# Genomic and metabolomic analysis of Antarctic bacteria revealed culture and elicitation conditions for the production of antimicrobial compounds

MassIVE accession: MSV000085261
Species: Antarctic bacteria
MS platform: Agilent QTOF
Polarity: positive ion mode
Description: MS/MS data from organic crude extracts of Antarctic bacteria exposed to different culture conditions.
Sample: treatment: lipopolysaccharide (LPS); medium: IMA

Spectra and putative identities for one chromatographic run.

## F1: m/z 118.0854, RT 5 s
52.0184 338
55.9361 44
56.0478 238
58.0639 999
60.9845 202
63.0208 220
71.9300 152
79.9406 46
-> The ion is C5H12NO2+. Confidence 0.98.
Annotated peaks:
52.0184 C3H2N+ loss of C2H10O2
56.0478 C3H6N+ loss of C2H6O2
58.0639 C3H8N+ loss of C2H4O2

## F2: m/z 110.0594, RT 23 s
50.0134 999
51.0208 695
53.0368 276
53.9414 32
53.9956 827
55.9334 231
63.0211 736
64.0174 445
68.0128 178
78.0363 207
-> Likely formula C6H7NO ([M+H]+, ion C6H8NO+). Confidence 0.92.
Annotated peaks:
53.0368 C4H5+ loss of C2H3NO
63.0211 C5H3+ loss of CH5NO
64.0174 C4H2N+ loss of C2H6O
68.0128 C3H2NO+ loss of C3H6

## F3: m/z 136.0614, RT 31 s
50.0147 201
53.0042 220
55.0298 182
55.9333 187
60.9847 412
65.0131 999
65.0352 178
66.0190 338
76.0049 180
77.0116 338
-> The ion is C5H6N5+. Confidence 0.95.
Annotated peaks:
55.0298 C2H3N2+ loss of C3H3N3
65.0131 C3HN2+ loss of C2H5N3
77.0116 C4HN2+ loss of CH5N3

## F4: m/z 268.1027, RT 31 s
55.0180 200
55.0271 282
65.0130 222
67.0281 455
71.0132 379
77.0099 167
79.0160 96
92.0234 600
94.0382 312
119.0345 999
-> Tentative: Adenosine (C10H13N5O4, [M+H]+), Nc1ncnc2c1ncn2C1OC(CO)C(O)C1O, or a close isomer.
Annotated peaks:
65.0130 C3HN2+
67.0281 C3H3N2+
71.0132 C3H3O2+
92.0234 C4H2N3+

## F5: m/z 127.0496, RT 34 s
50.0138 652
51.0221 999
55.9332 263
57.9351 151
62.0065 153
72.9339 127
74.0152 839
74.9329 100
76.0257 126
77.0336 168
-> Likely formula C5H6N2O2 ([M+H]+, ion C5H7N2O2+). Confidence 0.95.
Annotated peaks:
51.0221 C4H3+ loss of CH4N2O2

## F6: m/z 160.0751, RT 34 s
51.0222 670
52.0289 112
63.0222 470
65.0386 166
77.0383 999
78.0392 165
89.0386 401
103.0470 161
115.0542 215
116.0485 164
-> The ion is C10H10NO+. Confidence 1.00.
Annotated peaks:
51.0222 C4H3+
63.0222 C5H3+ loss of C5H7NO
65.0386 C5H5+ loss of C5H5NO
77.0383 C6H5+ loss of C4H5NO
89.0386 C7H5+ loss of C3H5NO
115.0542 C9H7+ loss of CH3NO
116.0485 C8H6N+ loss of C2H4O

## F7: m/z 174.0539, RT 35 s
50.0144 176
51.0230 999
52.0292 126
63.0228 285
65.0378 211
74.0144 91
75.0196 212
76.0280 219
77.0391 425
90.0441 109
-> The ion is C10H8NO2+. Confidence 0.98.
Annotated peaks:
51.0230 C4H3+
63.0228 C5H3+
65.0378 C5H5+
77.0391 C6H5+ loss of C4H3NO2

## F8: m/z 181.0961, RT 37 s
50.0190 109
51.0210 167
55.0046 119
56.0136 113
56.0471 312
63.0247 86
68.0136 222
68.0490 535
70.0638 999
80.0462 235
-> The ion is C9H13N2O2+. Confidence 1.00.
Annotated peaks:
56.0136 C2H2NO+
68.0136 C3H2NO+
68.0490 C4H6N+
70.0638 C4H8N+

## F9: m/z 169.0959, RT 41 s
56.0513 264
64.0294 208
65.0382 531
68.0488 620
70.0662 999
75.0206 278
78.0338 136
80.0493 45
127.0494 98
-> Likely formula C8H12N2O2 ([M+H]+, ion C8H13N2O2+). Confidence 0.94.
Annotated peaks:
65.0382 C5H5+
68.0488 C4H6N+
70.0662 C4H8N+ loss of C4H5NO2
78.0338 C5H4N+ loss of C3H9NO2
80.0493 C5H6N+ loss of C3H7NO2
127.0494 C5H7N2O2+ loss of C3H6

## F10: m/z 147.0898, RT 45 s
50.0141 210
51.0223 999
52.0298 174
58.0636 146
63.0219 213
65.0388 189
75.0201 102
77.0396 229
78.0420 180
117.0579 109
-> Likely formula C9H10N2 ([M+H]+, ion C9H11N2+). Confidence 0.78.
Candidates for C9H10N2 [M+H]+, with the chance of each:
Dimethylbenzimidazole, Cc1cc2nc[nH]c2cc1C: 0.50
1,3-Dimethylpyrrolo[1,2-a]pyrazine, Cc1cn2cccc2c(C)n1: 0.06
3,4-Dimethylpyrrolo[1,2-a]pyrazine, Cc1ncc2cccn2c1C: 0.05
other: 0.39
Annotated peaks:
51.0223 C4H3+ loss of C5H8N2
58.0636 C3H8N+ loss of C6H3N
63.0219 C5H3+ loss of C4H8N2
65.0388 C5H5+ loss of C4H6N2
77.0396 C6H5+ loss of C3H6N2

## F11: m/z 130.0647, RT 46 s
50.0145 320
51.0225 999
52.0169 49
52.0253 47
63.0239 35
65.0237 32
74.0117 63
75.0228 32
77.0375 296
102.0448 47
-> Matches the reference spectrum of Quinoline. Formula C9H7N, ion [M+H]+, structure n1cccc2ccccc12.
Annotated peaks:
51.0225 C4H3+ loss of C5H5N
63.0239 C5H3+ loss of C4H5N
77.0375 C6H5+ phenyl

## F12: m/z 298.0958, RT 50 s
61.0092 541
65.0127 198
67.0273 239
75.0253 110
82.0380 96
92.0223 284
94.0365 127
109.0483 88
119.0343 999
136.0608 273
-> C11H15N5O3S, [M+H]+: 5'-methylthioadenosine or an isomer (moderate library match). CSCC1OC(n2cnc3c(N)ncnc32)C(O)C1O. (Nucleosides, nucleotides, and analogues > 5-deoxyribonucleosides).
Annotated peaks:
61.0092 C2H5S+
65.0127 C3HN2+
67.0273 C3H3N2+
75.0253 C3H7S+
119.0343 C5H3N4+
136.0608 C5H6N5+

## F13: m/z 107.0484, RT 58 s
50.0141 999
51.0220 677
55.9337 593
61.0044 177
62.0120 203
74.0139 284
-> The ion is C7H7O+. Confidence 0.99.
Annotated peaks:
51.0220 C4H3+ loss of C3H4O

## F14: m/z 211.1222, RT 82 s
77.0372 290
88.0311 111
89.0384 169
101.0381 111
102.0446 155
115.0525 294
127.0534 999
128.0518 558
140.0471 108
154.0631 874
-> Likely formula C14H14N2 ([M+H]+, ion C14H15N2+). Confidence 0.94.
Candidates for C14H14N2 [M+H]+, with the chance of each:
1-propyl-9H-pyrido[3,4-b]indole, CCCc1nccc2c1[nH]c1ccccc12: 0.41
other: 0.59
Annotated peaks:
77.0372 C6H5+
89.0384 C7H5+
101.0381 C8H5+
115.0525 C9H7+ loss of C5H8N2
127.0534 C10H7+ loss of C4H8N2
154.0631 C11H8N+ loss of C3H7N

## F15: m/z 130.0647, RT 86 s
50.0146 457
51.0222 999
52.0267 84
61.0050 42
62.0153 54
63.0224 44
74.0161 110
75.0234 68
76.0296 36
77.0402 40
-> [M+H]+, C9H7N, c1ccc2ncccc2c1, Quinoline [level 2]. Compound class: Quinolines and derivatives.
Annotated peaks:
51.0222 C4H3+ loss of C5H5N
63.0224 C5H3+ loss of C4H5N

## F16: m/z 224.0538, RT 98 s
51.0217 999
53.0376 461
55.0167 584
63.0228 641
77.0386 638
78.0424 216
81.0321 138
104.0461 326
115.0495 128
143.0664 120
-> The ion is C10H10NO5+. Confidence 0.94.
Annotated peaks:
51.0217 C4H3+
53.0376 C4H5+
55.0167 C3H3O+
63.0228 C5H3+
77.0386 C6H5+
81.0321 C5H5O+

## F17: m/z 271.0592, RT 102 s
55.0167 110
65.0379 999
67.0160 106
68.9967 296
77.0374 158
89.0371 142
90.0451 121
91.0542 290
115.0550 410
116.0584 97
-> The ion is C15H11O5+. Confidence 1.00.
Annotated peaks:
55.0167 C3H3O+
65.0379 C5H5+
67.0160 C4H3O+
68.9967 C3HO2+
77.0374 C6H5+
89.0371 C7H5+
91.0542 C7H7+
115.0550 C9H7+

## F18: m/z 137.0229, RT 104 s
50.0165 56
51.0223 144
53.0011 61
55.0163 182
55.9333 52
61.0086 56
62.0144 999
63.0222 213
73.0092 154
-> The ion is C7H5O3+. Confidence 0.94.
Annotated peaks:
51.0223 C4H3+ loss of C3H2O3
53.0011 C3HO+ loss of C4H4O2
55.0163 C3H3O+ loss of C4H2O2
63.0222 C5H3+ loss of C2H2O3

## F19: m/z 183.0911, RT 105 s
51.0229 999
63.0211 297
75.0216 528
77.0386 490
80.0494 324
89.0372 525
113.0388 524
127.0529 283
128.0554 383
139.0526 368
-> Likely formula C12H10N2 ([M+H]+, ion C12H11N2+). Confidence 0.97.
Candidates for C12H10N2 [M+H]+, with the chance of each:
5,10-dihydrophenazine, c1ccc2c(c1)Nc1ccccc1N2: 0.07
9H-carbazol-3-amine, Nc1ccc2[nH]c3ccccc3c2c1: 0.05
other: 0.88
Annotated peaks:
51.0229 C4H3+
63.0211 C5H3+
77.0386 C6H5+
80.0494 C5H6N+
89.0372 C7H5+ loss of C5H6N2
113.0388 C9H5+ loss of C3H6N2
127.0529 C10H7+ loss of C2H4N2
139.0526 C11H7+ loss of CH4N2

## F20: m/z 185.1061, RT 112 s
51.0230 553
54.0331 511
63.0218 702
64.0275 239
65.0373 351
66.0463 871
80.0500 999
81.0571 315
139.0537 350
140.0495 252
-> Likely formula C12H12N2 ([M+H]+, ion C12H13N2+). Confidence 0.96.
Annotated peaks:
51.0230 C4H3+
54.0331 C3H4N+
63.0218 C5H3+
65.0373 C5H5+
80.0500 C5H6N+
139.0537 C11H7+ loss of CH6N2
140.0495 C10H6N+ loss of C2H7N

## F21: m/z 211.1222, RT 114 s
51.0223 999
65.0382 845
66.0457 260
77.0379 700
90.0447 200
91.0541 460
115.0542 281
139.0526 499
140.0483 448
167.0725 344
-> Likely formula C14H14N2 ([M+H]+, ion C14H15N2+). Confidence 0.87.
Candidates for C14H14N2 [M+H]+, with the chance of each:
N,N-diphenylaziridin-1-amine, c1ccc(N(c2ccccc2)N2CC2)cc1: 0.07
2-ethenyl-1,1-diphenylhydrazine, C=CNN(c1ccccc1)c1ccccc1: 0.05
other: 0.88
Annotated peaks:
51.0223 C4H3+
65.0382 C5H5+
77.0379 C6H5+
91.0541 C7H7+
115.0542 C9H7+ loss of C5H8N2
139.0526 C11H7+ loss of C3H8N2
140.0483 C10H6N+ loss of C4H9N

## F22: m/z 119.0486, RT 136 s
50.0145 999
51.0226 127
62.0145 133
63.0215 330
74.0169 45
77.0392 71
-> The ion is C8H7O+. Confidence 1.00.
Annotated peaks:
51.0226 C4H3+ loss of C4H4O
63.0215 C5H3+ loss of C3H4O
77.0392 C6H5+ loss of C2H2O

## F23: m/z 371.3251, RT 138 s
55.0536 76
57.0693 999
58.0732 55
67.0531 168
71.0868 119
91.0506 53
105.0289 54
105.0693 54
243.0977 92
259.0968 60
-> The ion is C21H43N2O3+. Confidence 0.99.
Annotated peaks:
55.0536 C4H7+
57.0693 C4H9+
67.0531 C5H7+
71.0868 C5H11+
91.0506 C2H7N2O2+
105.0289 C2H5N2O3+
105.0693 C8H9+

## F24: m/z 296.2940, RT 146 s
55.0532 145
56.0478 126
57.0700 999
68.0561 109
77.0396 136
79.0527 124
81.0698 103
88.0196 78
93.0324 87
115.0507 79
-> The ion is C19H38NO+. Confidence 0.99.
Annotated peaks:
55.0532 C4H7+
56.0478 C3H6N+
57.0700 C4H9+
77.0396 C6H5+
79.0527 C6H7+
81.0698 C6H9+

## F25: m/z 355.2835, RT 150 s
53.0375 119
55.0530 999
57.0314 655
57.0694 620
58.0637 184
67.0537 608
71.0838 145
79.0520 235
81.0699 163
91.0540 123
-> The ion is C21H39O4+. Confidence 1.00.
Annotated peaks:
53.0375 C4H5+
55.0530 C4H7+
57.0694 C4H9+
67.0537 C5H7+
71.0838 C5H11+
81.0699 C6H9+
91.0540 C7H7+

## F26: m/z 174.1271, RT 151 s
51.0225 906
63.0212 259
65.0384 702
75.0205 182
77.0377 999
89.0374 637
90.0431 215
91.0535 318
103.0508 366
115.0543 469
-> The ion is C12H16N+. Confidence 1.00.
Annotated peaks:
51.0225 C4H3+
63.0212 C5H3+
65.0384 C5H5+
77.0377 C6H5+ loss of C6H11N
89.0374 C7H5+ loss of C5H11N
91.0535 C7H7+ loss of C5H9N
115.0543 C9H7+ loss of C3H9N

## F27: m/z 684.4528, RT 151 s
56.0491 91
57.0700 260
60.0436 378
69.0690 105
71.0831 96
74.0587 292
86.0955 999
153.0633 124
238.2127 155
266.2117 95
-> The ion is C34H62N5O9+. Confidence 0.97.
Annotated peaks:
56.0491 C3H6N+
57.0700 C4H9+
60.0436 C2H6NO+
69.0690 C5H9+
86.0955 C5H12N+
266.2117 C16H28NO2+

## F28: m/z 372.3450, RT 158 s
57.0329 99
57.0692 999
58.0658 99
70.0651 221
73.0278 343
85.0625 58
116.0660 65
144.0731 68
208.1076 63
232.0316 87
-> The ion is C22H46NO3+. Confidence 0.99.
Annotated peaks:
57.0329 C3H5O+
57.0692 C4H9+
58.0658 C3H8N+
70.0651 C4H8N+
73.0278 C3H5O2+

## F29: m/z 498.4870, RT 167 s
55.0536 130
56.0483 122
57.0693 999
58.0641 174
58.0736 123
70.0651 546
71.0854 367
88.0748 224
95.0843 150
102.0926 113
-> The ion is C31H64NO3+. Confidence 0.93.
Annotated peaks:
55.0536 C4H7+
57.0693 C4H9+
71.0854 C5H11+
95.0843 C7H11+

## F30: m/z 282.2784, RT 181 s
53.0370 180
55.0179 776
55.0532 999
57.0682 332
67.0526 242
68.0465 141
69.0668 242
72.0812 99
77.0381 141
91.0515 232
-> The ion is C18H36NO+. Likely class: Fatty Acyls. Confidence 1.00.
Annotated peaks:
53.0370 C4H5+
55.0179 C3H3O+
55.0532 C4H7+
57.0682 C4H9+
67.0526 C5H7+
72.0812 C4H10N+
77.0381 C6H5+

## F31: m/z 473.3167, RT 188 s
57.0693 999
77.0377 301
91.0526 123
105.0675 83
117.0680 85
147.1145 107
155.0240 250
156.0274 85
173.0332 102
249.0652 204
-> The ion is C29H46O3P+. Confidence 0.98.
Annotated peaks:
57.0693 C4H9+
77.0377 C6H5+
91.0526 C7H7+
117.0680 C9H9+
249.0652 C13H14O3P+

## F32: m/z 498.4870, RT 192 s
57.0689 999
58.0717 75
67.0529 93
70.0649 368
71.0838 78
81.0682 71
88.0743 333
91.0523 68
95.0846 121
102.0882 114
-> The ion is C31H64NO3+. Confidence 0.93.
Annotated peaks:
57.0689 C4H9+
67.0529 C5H7+
71.0838 C5H11+
81.0682 C6H9+
91.0523 C7H7+
95.0846 C7H11+

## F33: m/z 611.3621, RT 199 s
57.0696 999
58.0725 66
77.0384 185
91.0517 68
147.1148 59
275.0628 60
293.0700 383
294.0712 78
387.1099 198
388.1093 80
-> Likely formula C40H51O3P ([M+H]+, ion C40H52O3P+). Likely class: Benzene and substituted derivatives. Confidence 0.97.
Candidates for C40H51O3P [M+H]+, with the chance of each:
CC(C)(C)c1ccc(OP(=O)(Oc2ccc(C(C)(C)C)cc2C(C)(C)C)c2ccc(-c3ccccc3)cc2)c(C(C)(C)C)c1: 0.07
CC(C)(C)c1ccc(OP(Oc2ccccc2-c2ccccc2)Oc2ccc(C(C)(C)C)cc2C(C)(C)C)c(C(C)(C)C)c1 (in silico): 0.05
CC(C)(C)c1ccc(OP(Oc2ccc(-c3ccccc3)cc2)Oc2ccc(C(C)(C)C)cc2C(C)(C)C)c(C(C)(C)C)c1 (in silico): 0.03
other: 0.85
Annotated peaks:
57.0696 C4H9+
77.0384 C6H5+
147.1148 C11H15+
387.1099 C24H20O3P+

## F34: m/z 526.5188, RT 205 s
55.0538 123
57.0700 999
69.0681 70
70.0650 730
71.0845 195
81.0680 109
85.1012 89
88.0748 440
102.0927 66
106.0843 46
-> The ion is C33H68NO3+. Confidence 0.96.
Annotated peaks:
55.0538 C4H7+
57.0700 C4H9+
69.0681 C5H9+
71.0845 C5H11+
81.0680 C6H9+
85.1012 C6H13+
